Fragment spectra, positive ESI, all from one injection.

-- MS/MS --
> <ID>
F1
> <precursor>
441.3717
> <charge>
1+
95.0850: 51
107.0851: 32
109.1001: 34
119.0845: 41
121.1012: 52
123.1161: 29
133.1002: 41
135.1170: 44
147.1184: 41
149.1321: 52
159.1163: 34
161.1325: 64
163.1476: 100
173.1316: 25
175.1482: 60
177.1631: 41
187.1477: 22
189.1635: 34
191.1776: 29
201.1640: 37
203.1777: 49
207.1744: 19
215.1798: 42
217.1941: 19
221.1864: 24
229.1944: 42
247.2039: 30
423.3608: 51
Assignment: Ion formula C30H49O2+; adduct and structure open. Class: Prenol lipids. Eluted at 7.8 min.

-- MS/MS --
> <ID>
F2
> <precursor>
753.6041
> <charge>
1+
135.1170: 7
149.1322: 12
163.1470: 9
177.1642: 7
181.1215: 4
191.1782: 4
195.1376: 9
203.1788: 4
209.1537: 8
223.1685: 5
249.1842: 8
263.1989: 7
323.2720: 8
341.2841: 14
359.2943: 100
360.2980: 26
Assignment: Ion formula C48H81O6+; adduct and structure open. Class: Steroids and steroid derivatives. Eluted at 7.5 min.

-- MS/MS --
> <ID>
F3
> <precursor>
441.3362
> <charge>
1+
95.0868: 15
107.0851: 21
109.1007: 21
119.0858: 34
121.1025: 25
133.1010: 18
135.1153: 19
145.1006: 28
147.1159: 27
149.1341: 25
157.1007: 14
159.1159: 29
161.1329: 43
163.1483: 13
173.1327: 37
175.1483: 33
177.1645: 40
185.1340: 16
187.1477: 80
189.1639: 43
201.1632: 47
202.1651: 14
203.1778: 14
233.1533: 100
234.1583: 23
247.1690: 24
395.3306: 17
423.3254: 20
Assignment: Ion formula C29H45O3+; adduct and structure open. Eluted at 6.6 min.

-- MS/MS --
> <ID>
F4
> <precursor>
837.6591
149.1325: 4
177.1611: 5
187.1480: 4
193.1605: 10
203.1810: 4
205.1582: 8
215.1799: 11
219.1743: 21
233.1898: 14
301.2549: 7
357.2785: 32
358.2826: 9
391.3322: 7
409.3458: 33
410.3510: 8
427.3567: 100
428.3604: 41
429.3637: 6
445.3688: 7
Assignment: No confident match or formula. Eluted at 6.7 min.

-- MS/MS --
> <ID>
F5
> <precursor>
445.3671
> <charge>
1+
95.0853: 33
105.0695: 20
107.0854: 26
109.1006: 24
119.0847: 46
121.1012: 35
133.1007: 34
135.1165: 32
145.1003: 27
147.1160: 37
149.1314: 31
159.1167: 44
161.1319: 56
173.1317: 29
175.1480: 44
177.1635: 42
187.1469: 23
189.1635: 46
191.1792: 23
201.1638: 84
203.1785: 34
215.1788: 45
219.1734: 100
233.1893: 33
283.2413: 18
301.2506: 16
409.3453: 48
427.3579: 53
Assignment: C29H49O3+; most likely C29H48O3 as [M+H]+. No structure assigned. Eluted at 6.7 min.

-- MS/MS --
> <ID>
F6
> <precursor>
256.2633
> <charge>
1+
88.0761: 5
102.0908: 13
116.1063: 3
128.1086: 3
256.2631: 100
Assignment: C16H34NO+; most likely C16H33NO as [M+H]+. No structure assigned. Eluted at 8.3 min.
Ranked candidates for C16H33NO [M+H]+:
Palmitamide, CCCCCCCCCCCCCCCC(N)=O 0.32
something else 0.68

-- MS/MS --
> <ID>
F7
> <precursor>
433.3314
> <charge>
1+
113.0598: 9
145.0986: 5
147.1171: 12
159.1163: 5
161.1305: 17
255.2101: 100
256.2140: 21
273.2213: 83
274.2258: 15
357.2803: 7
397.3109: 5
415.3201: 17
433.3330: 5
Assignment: Ion formula C27H45O4+; adduct and structure open. Eluted at 7.6 min.

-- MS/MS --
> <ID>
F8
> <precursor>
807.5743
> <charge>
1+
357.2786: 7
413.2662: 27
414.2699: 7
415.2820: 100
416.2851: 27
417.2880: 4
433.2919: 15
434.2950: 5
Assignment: Ion formula C48H80NaO8+; adduct and structure open. Class: Steroids and steroid derivatives. Eluted at 6.6 min.

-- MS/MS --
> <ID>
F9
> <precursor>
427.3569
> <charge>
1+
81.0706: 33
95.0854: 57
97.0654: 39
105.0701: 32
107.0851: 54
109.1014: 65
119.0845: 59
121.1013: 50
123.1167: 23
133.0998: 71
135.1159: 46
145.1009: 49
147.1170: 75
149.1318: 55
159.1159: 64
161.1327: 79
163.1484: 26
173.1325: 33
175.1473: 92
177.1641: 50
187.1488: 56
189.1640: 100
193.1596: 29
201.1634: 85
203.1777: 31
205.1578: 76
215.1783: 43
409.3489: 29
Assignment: Ion formula C29H47O2+; adduct and structure open. Eluted at 7.2 min.

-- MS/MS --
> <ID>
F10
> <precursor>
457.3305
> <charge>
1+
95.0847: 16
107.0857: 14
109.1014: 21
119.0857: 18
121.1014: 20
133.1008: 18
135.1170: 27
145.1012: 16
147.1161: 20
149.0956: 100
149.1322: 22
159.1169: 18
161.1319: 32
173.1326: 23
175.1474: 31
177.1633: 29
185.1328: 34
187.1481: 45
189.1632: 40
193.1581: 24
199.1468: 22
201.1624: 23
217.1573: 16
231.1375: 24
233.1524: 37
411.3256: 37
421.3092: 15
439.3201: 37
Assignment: C29H45O4+; most likely C29H44O4 as [M+H]+. No structure assigned. Eluted at 6.9 min.
Ranked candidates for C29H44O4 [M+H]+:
30-Norhederagenin, C=C1CCC2(C(=O)O)CCC3(C)C(=CCC4C5(C)CCC(O)C(C)(CO)C5CCC43C)C2C1 0.11
CC(C)=CCCC1=C2C(CC3(C)C2CC(O)C2C4(C)CCC(O)C(C)C4CCC23C)OC1=O 0.04
something else 0.85

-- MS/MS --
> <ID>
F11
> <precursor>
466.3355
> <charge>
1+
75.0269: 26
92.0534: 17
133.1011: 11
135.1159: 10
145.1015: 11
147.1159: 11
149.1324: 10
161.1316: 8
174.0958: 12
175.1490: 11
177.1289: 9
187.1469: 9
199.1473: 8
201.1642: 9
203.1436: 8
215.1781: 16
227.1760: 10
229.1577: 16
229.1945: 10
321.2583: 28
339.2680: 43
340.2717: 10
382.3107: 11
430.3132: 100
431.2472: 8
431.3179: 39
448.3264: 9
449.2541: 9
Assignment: C27H48NO3S+; most likely C27H47NO3S as [M+H]+. No structure assigned. Class: Steroids and steroid derivatives. Eluted at 6.8 min.
Ranked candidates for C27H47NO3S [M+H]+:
CSCCNC(=O)CCC(C)C1CCC2C3CCC4CC(O)CCC4(C)C3CC(O)C12C 0.55
CSCCNC(=O)CCC(C)C1CCC2C3C(O)CC4CC(O)CCC4(C)C3CCC12C 0.06
something else 0.39

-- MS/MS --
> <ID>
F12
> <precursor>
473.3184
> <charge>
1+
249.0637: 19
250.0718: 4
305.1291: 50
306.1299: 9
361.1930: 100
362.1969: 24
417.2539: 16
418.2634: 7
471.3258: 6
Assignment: C29H46O3P+; most likely C29H45O3P as [M+H]+. No structure assigned. Class: Benzene and substituted derivatives. Eluted at 9.7 min.
Ranked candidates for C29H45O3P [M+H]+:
CC(C)(C)c1ccc(OP(C)(=O)Oc2ccc(C(C)(C)C)cc2C(C)(C)C)c(C(C)(C)C)c1 0.25
bis(2,4-ditert-butylphenyl) methyl phosphite, COP(Oc1ccc(C(C)(C)C)cc1C(C)(C)C)Oc1ccc(C(C)(C)C)cc1C(C)(C)C 0.14
Cc1cc(C(C)(C)C)c(OP(O)Oc2ccc(C(C)(C)C)cc2C(C)(C)C)c(C(C)(C)C)c1 0.11
something else 0.50

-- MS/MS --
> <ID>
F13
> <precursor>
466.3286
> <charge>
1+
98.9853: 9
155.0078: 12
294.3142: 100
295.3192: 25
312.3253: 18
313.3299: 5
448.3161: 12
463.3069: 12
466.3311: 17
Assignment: C23H49NO6P+; most likely C23H48NO6P as [M+H]+. No structure assigned. Class: Glycerophospholipids. Eluted at 7.8 min.
Ranked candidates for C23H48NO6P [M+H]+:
CCCCCCCCC=CCCCCCCCCNCCOP(=O)(O)OCC(O)CO (in silico) 0.09
something else 0.91

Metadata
Species: Rattus norvegicus
Mass spectrometer: impact
Sample: method: C18 reversed-phase UHPLC, positive mode, Bruker maXis Impact; material: cecal content
Accession: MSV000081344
